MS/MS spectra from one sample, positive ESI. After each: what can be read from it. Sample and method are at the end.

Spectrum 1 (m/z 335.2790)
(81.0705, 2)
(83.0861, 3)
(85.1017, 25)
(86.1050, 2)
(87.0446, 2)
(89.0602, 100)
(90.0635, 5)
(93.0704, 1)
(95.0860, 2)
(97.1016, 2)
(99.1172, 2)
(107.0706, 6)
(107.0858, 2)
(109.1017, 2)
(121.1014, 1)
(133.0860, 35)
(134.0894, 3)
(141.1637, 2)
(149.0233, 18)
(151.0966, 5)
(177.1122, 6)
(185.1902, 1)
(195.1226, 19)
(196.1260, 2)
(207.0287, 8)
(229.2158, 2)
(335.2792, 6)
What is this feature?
The ion is C18H39O5+. Class: Organooxygen compounds. RT = 5.3 min.
Peak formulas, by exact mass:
335.2792 C18H39O5+ precursor
195.1226 C8H19O5+
151.0966 C6H15O4+
107.0706 C4H11O3+
85.1017 C6H13+

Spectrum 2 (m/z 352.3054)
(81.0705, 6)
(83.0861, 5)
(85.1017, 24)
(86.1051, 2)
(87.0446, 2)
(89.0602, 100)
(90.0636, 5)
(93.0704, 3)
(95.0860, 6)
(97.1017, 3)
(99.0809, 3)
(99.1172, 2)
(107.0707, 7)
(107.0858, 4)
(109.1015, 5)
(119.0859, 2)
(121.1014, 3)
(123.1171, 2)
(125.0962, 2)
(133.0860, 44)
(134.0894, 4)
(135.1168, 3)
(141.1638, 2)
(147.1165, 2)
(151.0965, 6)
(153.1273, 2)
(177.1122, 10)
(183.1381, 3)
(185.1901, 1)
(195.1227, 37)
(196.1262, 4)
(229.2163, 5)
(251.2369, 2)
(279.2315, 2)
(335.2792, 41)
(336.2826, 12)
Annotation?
C18H42NO5+; most likely C18H38O5 as [M+NH4]+. No structure assigned. Class: Organooxygen compounds. RT = 5.3 min.
Possible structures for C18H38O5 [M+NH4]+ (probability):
2-[2-[2-(2-decoxyethoxy)ethoxy]ethoxy]ethanol, CCCCCCCCCCOCCOCCOCCOCCO (0.37)
2-[2-[2-[2-(8-methylnonoxy)ethoxy]ethoxy]ethoxy]ethanol, CC(C)CCCCCCCOCCOCCOCCOCCO (0.05)
not listed (0.58)
Peak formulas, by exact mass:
335.2792 C18H39O5+
195.1227 C8H19O5+
151.0965 C6H15O4+
109.1015 C8H13+
107.0858 C8H11+
107.0707 C4H11O3+
95.0860 C7H11+
85.1017 C6H13+
83.0861 C6H11+
81.0705 C6H9+

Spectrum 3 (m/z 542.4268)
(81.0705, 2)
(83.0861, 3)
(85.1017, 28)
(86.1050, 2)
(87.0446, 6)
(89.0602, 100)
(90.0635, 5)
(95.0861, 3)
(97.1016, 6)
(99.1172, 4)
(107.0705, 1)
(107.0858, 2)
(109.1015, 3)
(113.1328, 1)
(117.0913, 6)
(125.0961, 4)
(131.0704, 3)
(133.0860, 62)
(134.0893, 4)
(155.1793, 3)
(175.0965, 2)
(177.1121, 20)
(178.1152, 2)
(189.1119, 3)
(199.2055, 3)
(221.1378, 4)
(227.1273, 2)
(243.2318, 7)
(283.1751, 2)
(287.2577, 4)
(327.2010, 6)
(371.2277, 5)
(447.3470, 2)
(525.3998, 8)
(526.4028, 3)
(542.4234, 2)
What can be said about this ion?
Level 3: related to the [M+NH4]+ ion of Polidocanol, CCCCCCCCCCCCOCCOCCOCCOCCOCCOCCOCCOCCOCCO, with -C3H6O (-58.0419 Da). So [M+NH4]+ of C27H56O9. The formula is firmer than the structure. RT = 5.4 min.
Peak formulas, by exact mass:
542.4234 C27H60NO9+ precursor
525.3998 C27H57O9+
371.2277 C16H35O9+
327.2010 C14H31O8+
283.1751 C12H27O7+
243.2318 C15H31O2+
221.1378 C10H21O5+
199.2055 C13H27O+
177.1121 C8H17O4+
175.0965 C8H15O4+
155.1793 C11H23+
133.0860 C6H13O3+
131.0704 C6H11O3+
117.0913 C6H13O2+
113.1328 C8H17+
107.0705 C4H11O3+
99.1172 C7H15+
97.1016 C7H13+
89.0602 C4H9O2+
87.0446 C4H7O2+
85.1017 C6H13+
83.0861 C6H11+

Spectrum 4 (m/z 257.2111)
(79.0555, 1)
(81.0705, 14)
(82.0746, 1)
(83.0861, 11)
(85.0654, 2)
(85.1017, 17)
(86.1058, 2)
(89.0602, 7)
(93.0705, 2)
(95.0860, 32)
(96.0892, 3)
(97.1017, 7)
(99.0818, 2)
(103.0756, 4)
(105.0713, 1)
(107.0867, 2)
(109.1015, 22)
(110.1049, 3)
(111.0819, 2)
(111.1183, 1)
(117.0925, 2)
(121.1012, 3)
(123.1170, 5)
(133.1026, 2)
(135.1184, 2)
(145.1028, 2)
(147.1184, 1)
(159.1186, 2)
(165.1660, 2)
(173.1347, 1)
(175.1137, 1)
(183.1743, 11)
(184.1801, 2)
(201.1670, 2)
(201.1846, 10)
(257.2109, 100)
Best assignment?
The ion is C15H29O3+. RT = 5.5 min.
Peak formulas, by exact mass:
257.2109 C15H29O3+ precursor
201.1846 C12H25O2+
183.1743 C12H23O+
123.1170 C9H15+
121.1012 C9H13+
109.1015 C8H13+
103.0756 C5H11O2+
97.1017 C7H13+
95.0860 C7H11+
93.0705 C7H9+
85.1017 C6H13+
85.0654 C5H9O+
83.0861 C6H11+
81.0705 C6H9+

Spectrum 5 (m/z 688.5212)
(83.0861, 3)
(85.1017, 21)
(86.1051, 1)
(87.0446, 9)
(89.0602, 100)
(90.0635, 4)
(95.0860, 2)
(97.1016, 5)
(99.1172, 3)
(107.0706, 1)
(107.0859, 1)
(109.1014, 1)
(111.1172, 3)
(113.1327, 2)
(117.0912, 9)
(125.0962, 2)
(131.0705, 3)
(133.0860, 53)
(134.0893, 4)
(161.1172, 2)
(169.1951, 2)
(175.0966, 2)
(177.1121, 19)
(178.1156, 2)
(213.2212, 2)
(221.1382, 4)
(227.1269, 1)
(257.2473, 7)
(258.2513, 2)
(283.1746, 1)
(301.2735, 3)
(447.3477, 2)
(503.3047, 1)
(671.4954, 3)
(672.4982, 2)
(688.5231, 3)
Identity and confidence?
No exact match. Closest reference: Polidocanol, CCCCCCCCCCCCOCCOCCOCCOCCOCCOCCOCCOCCOCCO ([M+NH4]+ 600.4681), shifted by +88.0524 (+C4H8O2). So [M+NH4]+ of C34H70O12. Treat the relationship as a lead only. RT = 5.5 min.
Peak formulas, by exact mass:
688.5231 C34H74NO12+ precursor
671.4954 C34H71O12+
503.3047 C22H47O12+
301.2735 C18H37O3+
283.1746 C12H27O7+
257.2473 C16H33O2+
221.1382 C10H21O5+
213.2212 C14H29O+
177.1121 C8H17O4+
175.0966 C8H15O4+
169.1951 C12H25+
161.1172 C8H17O3+
133.0860 C6H13O3+
131.0705 C6H11O3+
117.0912 C6H13O2+
113.1327 C8H17+
111.1172 C8H15+
107.0706 C4H11O3+
99.1172 C7H15+
97.1016 C7H13+
89.0602 C4H9O2+
87.0446 C4H7O2+
85.1017 C6H13+
83.0861 C6H11+

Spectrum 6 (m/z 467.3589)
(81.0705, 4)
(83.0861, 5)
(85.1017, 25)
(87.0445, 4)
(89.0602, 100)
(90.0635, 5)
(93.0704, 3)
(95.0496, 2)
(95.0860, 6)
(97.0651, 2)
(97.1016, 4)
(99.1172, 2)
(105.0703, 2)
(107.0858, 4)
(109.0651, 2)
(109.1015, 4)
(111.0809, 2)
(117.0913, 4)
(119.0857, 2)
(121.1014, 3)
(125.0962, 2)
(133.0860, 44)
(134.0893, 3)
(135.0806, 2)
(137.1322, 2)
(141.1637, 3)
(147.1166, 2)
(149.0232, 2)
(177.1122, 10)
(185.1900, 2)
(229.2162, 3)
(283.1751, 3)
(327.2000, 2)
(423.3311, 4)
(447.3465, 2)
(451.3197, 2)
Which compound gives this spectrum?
C24H51O8+; most likely C24H50O8 as [M+H]+. No structure assigned. Class: Organooxygen compounds. RT = 5.2 min.
Possible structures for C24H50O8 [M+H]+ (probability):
CCCCCCCCCCOCCOCCOCCOCCOCCOCCOCCO (0.47)
not listed (0.53)
Peak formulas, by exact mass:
423.3311 C22H47O7+
177.1122 C8H17O4+
133.0860 C6H13O3+
117.0913 C6H13O2+
109.1015 C8H13+
95.0860 C7H11+
89.0602 C4H9O2+
87.0445 C4H7O2+
85.1017 C6H13+
83.0861 C6H11+

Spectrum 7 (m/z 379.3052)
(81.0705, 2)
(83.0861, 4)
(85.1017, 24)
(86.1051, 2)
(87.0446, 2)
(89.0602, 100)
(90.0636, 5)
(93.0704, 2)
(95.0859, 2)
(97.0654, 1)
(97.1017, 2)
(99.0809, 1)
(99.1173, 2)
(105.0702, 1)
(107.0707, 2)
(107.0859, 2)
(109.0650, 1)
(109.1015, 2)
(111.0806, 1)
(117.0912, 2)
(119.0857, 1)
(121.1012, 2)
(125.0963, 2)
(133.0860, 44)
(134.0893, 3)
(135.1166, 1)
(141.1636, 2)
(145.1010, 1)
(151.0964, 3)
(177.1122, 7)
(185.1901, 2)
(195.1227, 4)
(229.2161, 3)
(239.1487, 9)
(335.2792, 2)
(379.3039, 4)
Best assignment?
The ion is C20H43O6+. Class: Organooxygen compounds. RT = 5.3 min.
Peak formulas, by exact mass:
379.3039 C20H43O6+ precursor
239.1487 C10H23O6+
177.1122 C8H17O4+
133.0860 C6H13O3+
89.0602 C4H9O2+
85.1017 C6H13+
83.0861 C6H11+

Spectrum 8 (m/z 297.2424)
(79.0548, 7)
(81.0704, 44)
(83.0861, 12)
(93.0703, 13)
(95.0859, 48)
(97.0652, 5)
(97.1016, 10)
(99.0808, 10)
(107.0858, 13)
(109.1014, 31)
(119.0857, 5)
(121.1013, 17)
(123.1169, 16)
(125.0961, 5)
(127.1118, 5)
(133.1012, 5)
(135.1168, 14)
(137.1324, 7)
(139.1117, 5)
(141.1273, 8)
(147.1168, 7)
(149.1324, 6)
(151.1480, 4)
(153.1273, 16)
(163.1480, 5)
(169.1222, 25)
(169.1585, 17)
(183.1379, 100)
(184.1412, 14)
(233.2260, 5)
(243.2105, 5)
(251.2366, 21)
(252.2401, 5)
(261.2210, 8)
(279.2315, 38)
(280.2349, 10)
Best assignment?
The ion is C18H33O3+. RT = 5.4 min.
Peak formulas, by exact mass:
279.2315 C18H31O2+
261.2210 C18H29O+
251.2366 C17H31O+
243.2105 C18H27+
233.2260 C17H29+
183.1379 C11H19O2+
169.1585 C11H21O+
169.1222 C10H17O2+
163.1480 C12H19+
153.1273 C10H17O+
151.1480 C11H19+
149.1324 C11H17+
147.1168 C11H15+
141.1273 C9H17O+
139.1117 C9H15O+
137.1324 C10H17+
135.1168 C10H15+
133.1012 C10H13+
127.1118 C8H15O+
123.1169 C9H15+
121.1013 C9H13+
119.0857 C9H11+
109.1014 C8H13+
107.0858 C8H11+
99.0808 C6H11O+
97.1016 C7H13+
97.0652 C6H9O+
95.0859 C7H11+
93.0703 C7H9+
83.0861 C6H11+
81.0704 C6H9+
79.0548 C6H7+

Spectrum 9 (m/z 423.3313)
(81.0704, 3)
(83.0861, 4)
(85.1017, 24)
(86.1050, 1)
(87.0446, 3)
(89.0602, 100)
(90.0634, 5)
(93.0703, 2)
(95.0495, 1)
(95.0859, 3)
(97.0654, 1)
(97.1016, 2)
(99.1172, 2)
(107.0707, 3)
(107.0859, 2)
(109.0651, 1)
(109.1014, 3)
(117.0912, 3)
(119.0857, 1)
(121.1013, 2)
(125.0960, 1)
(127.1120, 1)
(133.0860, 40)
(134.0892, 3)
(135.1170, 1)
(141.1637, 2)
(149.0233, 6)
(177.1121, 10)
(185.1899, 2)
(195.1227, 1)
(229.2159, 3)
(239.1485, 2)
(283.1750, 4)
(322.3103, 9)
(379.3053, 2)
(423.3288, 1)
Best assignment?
The ion is C22H47O7+. Class: Organooxygen compounds. RT = 5.3 min.
Peak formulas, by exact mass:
423.3288 C22H47O7+ precursor
177.1121 C8H17O4+
133.0860 C6H13O3+
89.0602 C4H9O2+
85.1017 C6H13+
83.0861 C6H11+

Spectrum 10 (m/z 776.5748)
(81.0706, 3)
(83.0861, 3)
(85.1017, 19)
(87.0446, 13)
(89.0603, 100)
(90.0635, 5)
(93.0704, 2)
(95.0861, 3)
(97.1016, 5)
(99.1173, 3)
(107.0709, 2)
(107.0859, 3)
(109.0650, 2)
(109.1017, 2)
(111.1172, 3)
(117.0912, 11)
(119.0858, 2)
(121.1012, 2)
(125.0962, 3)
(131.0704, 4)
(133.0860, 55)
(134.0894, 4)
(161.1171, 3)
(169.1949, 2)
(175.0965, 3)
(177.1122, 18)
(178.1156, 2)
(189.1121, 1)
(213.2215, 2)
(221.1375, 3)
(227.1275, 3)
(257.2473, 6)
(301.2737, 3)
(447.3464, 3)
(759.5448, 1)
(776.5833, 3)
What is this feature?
C38H82NO14+; most likely C38H78O14 as [M+NH4]+. No structure assigned. Class: Organooxygen compounds. RT = 5.5 min.
Possible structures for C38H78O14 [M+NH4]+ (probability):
CCCCCCCCCCCCOCCOCCOCCOCCOCCOCCOCCOCCOCCOCCOCCOCCOCCO (0.30)
not listed (0.70)
Peak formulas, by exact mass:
257.2473 C16H33O2+
177.1122 C8H17O4+
133.0860 C6H13O3+
131.0704 C6H11O3+
117.0912 C6H13O2+
97.1016 C7H13+
89.0603 C4H9O2+
87.0446 C4H7O2+
85.1017 C6H13+

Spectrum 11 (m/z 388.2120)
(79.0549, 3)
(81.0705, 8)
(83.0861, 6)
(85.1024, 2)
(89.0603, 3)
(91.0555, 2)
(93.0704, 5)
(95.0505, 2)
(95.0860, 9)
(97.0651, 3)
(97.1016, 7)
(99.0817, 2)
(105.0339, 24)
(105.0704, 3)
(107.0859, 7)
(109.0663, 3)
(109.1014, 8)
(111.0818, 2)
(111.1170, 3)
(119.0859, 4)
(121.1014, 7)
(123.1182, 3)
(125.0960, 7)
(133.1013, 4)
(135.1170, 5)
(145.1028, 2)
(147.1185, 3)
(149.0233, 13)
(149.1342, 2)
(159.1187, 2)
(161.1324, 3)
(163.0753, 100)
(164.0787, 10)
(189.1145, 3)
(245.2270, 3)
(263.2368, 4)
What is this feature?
The ion is C22H30NO5+. RT = 5.4 min.
Peak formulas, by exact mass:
163.0753 C10H11O2+
149.0233 C8H5O3+
135.1170 C10H15+
133.1013 C10H13+
121.1014 C9H13+
109.1014 C8H13+
107.0859 C8H11+
105.0339 C7H5O+
97.1016 C7H13+
95.0860 C7H11+
93.0704 C7H9+
83.0861 C6H11+
81.0705 C6H9+

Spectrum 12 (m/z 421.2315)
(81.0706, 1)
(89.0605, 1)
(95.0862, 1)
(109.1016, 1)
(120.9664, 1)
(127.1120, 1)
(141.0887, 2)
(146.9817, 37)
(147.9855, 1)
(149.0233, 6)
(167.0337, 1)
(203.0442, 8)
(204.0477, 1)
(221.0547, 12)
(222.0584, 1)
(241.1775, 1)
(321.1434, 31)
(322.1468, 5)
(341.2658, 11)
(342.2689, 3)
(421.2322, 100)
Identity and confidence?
The ion is C18H39NaO7P+. Class: Organic phosphoric acids and derivatives. RT = 5.3 min.
Peak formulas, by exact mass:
421.2322 C18H39NaO7P+ precursor
341.2658 C18H38NaO4+
321.1434 C12H27NaO6P+
221.0547 C6H15NaO5P+
203.0442 C6H13NaO4P+
146.9817 C2H5NaO4P+
141.0887 C6H14NaO2+

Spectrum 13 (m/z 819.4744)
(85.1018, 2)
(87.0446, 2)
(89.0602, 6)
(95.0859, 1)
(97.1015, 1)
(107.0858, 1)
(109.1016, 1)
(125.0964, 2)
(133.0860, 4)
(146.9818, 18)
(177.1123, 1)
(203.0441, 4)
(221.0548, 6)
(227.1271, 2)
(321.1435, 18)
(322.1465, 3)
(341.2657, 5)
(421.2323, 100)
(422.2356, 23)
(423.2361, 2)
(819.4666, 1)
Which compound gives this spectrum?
The ion is C36H78NaO14P2+. Class: Organic phosphoric acids and derivatives. RT = 5.4 min.
Peak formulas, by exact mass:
819.4666 C36H78NaO14P2+ precursor
421.2323 C18H39NaO7P+
341.2657 C18H38NaO4+
321.1435 C12H27NaO6P+
221.0548 C6H15NaO5P+
133.0860 C6H13O3+
89.0602 C4H9O2+

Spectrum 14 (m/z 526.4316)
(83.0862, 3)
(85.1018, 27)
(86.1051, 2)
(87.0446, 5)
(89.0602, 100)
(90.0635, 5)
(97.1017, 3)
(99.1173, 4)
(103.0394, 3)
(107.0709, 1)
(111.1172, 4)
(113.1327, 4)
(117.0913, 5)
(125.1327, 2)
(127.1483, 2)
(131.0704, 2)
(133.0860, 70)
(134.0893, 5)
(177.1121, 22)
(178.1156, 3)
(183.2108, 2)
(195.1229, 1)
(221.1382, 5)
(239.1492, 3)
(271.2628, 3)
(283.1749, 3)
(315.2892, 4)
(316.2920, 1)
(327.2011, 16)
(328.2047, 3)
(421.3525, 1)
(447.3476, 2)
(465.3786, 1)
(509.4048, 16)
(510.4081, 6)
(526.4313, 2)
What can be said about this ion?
C27H60NO8+; most likely C27H56O8 as [M+NH4]+. No structure assigned. Class: Organooxygen compounds. RT = 5.5 min.
Possible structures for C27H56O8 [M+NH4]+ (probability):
CCCCCCCCCCCCCOCCOCCOCCOCCOCCOCCOCCO (0.19)
CCCCCCCCCCCC(C)OCCOCCOCCOCCOCCOCCOCCO (in silico) (0.10)
not listed (0.71)
Peak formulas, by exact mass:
526.4313 C27H60NO8+ precursor
509.4048 C27H57O8+
327.2011 C14H31O8+
117.0913 C6H13O2+
113.1327 C8H17+
111.1172 C8H15+
87.0446 C4H7O2+
85.1018 C6H13+

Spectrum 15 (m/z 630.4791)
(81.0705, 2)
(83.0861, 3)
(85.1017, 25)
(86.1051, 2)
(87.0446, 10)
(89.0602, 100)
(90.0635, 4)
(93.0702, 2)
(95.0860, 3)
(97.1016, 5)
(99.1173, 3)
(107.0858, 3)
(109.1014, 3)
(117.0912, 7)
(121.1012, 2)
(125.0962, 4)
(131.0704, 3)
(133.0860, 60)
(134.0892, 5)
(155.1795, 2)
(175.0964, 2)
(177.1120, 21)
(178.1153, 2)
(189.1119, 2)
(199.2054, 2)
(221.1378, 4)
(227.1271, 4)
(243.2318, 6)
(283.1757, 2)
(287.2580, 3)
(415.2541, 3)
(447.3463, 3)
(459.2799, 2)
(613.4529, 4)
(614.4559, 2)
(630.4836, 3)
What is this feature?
Level 3: related to the [M+NH4]+ ion of Polidocanol, CCCCCCCCCCCCOCCOCCOCCOCCOCCOCCOCCOCCOCCO, with +CH2O (+30.0106 Da). So [M+NH4]+ of C31H64O11. Treat the relationship as a lead only. RT = 5.4 min.
Peak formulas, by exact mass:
630.4836 C31H68NO11+ precursor
613.4529 C31H65O11+
415.2541 C18H39O10+
287.2580 C17H35O3+
283.1757 C12H27O7+
243.2318 C15H31O2+
221.1378 C10H21O5+
199.2054 C13H27O+
177.1120 C8H17O4+
175.0964 C8H15O4+
133.0860 C6H13O3+
131.0704 C6H11O3+
117.0912 C6H13O2+
99.1173 C7H15+
97.1016 C7H13+
89.0602 C4H9O2+
87.0446 C4H7O2+
85.1017 C6H13+
83.0861 C6H11+

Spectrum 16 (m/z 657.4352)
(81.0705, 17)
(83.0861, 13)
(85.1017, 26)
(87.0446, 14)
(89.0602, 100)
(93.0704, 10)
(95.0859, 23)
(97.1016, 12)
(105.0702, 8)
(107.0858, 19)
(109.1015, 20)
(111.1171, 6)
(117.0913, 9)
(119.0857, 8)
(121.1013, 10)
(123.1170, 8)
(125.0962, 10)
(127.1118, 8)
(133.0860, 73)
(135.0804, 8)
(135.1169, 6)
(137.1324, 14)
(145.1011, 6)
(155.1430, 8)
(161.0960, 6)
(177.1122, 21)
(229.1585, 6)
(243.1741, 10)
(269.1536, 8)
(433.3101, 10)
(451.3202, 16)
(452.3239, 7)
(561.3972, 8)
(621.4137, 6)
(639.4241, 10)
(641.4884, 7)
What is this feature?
Best formula C39H60O8 as [M+H]+; not identified further. RT = 5.4 min.
Peak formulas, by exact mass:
639.4241 C39H59O7+
621.4137 C39H57O6+
451.3202 C30H43O3+
433.3101 C30H41O2+
269.1536 C18H21O2+
243.1741 C17H23O+
229.1585 C16H21O+
161.0960 C11H13O+
155.1430 C10H19O+
145.1011 C11H13+
137.1324 C10H17+
135.1169 C10H15+
127.1118 C8H15O+
123.1170 C9H15+
121.1013 C9H13+
119.0857 C9H11+
117.0913 C6H13O2+
111.1171 C8H15+
109.1015 C8H13+
107.0858 C8H11+
105.0702 C8H9+
97.1016 C7H13+
95.0859 C7H11+
93.0704 C7H9+
87.0446 C4H7O2+
85.1017 C6H13+
83.0861 C6H11+
81.0705 C6H9+

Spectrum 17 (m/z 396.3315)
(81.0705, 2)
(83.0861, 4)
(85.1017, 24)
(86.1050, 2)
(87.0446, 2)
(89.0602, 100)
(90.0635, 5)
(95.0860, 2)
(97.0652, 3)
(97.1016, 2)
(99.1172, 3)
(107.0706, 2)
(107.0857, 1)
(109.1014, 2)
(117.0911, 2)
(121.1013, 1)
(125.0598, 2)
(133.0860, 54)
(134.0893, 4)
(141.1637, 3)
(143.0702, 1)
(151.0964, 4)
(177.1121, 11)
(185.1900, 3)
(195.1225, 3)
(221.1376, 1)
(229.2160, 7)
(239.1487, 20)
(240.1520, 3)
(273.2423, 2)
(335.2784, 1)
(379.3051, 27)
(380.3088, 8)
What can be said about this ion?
C20H46NO6+; most likely C20H42O6 as [M+NH4]+. No structure assigned. Class: Organooxygen compounds. RT = 5.3 min.
Possible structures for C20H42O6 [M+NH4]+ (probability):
2-[2-[2-[2-(2-decoxyethoxy)ethoxy]ethoxy]ethoxy]ethanol, CCCCCCCCCCOCCOCCOCCOCCOCCO (0.52)
CCCCC(C)CCCCOCCOCCOCCOCCOCCO (0.06)
CCCCCCC(C)CCOCCOCCOCCOCCOCCO (0.05)
CC(C)CCCCCCCOCCOCCOCCOCCOCCO (0.04)
CCCCCC(C)CCCOCCOCCOCCOCCOCCO (0.04)
not listed (0.29)
Peak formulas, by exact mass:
379.3051 C20H43O6+
239.1487 C10H23O6+
177.1121 C8H17O4+
151.0964 C6H15O4+
133.0860 C6H13O3+
89.0602 C4H9O2+
85.1017 C6H13+

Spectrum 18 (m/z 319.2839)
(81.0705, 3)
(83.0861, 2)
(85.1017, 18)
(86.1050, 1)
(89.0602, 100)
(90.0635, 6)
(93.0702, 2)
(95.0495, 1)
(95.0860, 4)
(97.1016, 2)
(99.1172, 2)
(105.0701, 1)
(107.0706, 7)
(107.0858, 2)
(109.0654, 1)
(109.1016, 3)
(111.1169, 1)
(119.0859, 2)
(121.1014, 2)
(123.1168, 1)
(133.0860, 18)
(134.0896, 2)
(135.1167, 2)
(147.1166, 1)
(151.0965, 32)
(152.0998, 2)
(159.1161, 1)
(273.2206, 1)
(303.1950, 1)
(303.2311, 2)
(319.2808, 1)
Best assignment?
Level 3: C18H38O4 | [M+H]+ | Triethylene Glycol Monododecyl Ether or isomer | CCCCCCCCCCCCOCCOCCOCCO Branching and double-bond position are not determined by this spectrum. RT = 5.4 min.
Peak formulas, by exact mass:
319.2808 C18H39O4+ precursor
151.0965 C6H15O4+
111.1169 C8H15+
107.0706 C4H11O3+
99.1172 C7H15+
97.1016 C7H13+
85.1017 C6H13+

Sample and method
Listed for the study as a whole: Homo sapiens, environmental samples
MS platform: Orbitrap (Q-Exactive)
Study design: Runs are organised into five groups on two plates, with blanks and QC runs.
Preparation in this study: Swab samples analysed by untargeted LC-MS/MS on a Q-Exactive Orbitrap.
Sample: material: swab
Repository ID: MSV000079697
